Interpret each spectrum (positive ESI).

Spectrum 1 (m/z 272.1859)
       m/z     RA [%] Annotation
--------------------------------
   105.034         11   C7H5O+
   107.086         12   C8H11+
   111.044         12  C6H7O2+
   125.096         28  C8H13O+
   151.112         30 C10H15O+
   153.091         70 C9H13O2+
   191.143         24 C13H19O+ loss of CH7NO3
   195.138         26 C12H19O2+ loss of C2H7NO2
   209.154         78 C13H21O2+ loss of CH5NO2
   219.138         32 C14H19O2+ loss of 2 H2O + NH3
   237.114         11
   237.149        100 C14H21O3+ loss of H2O + NH3
   255.123         13
   255.159         18 C14H23O4+ loss of NH3
Annotation: Ion formula C14H26NO4+; adduct and structure open. Retention 7.3 min.

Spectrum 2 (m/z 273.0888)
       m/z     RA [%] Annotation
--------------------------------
    98.984          9 C2H4KO2+
   107.049          6   C7H7O+
   115.054          8    C9H7+
   117.070         16    C9H9+
   175.016         79 C8H8KO2+ loss of C6H10O
   187.016         86 C9H8KO2+ loss of C5H10O
   197.036          5 C11H10KO+ loss of C3H8O2
   205.026          9 C9H10KO3+ loss of C5H8
   215.047        100 C11H12KO2+ loss of C3H6O
   273.088         14 C14H18KO3+ precursor
Annotation: Ion formula C14H18KO3+; adduct and structure open. Another ion of the same compound would help confirm this. Retention 7.4 min.

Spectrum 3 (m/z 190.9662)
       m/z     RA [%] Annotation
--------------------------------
   105.034         47 C7H5O+ loss of Cl2O
   106.037         61
   111.044          3
   129.010         17
   139.006          8
   146.976         25 C6H5Cl2+ loss of CO2
   172.956        100 C7H3Cl2O+ loss of H2O
   190.966         84 C7H5Cl2O2+ precursor
Annotation: Ion C7H5Cl2O2+, likely [M+H]+ of C7H4Cl2O2; structure open. Class: Benzene and substituted derivatives. Retention 7.4 min.
Ranked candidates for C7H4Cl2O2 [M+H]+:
2,4-Dichlorobenzoic acid, O=C(O)c1ccc(Cl)cc1Cl, p=46%
2,6-dichlorobenzoic acid, O=C(O)c1c(Cl)cccc1Cl, p=15%
2,5-dichlorobenzoic acid, O=C(O)c1cc(Cl)ccc1Cl, p=11%
3,4-dichlorobenzoic acid, O=C(O)c1ccc(Cl)c(Cl)c1, p=9%
2,3-dichlorobenzoic acid, O=C(O)c1cccc(Cl)c1Cl, p=4%
something else, p=15%

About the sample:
Source given for the study: environmental samples
Mass spectrometer: Q Exactive
Study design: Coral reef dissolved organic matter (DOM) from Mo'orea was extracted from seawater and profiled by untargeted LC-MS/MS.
Material: seawater DOM (PPL extract)
Method: Q Exactive LC-MS/MS, PPL extract
Setting: coral reef, Mo'orea
Project: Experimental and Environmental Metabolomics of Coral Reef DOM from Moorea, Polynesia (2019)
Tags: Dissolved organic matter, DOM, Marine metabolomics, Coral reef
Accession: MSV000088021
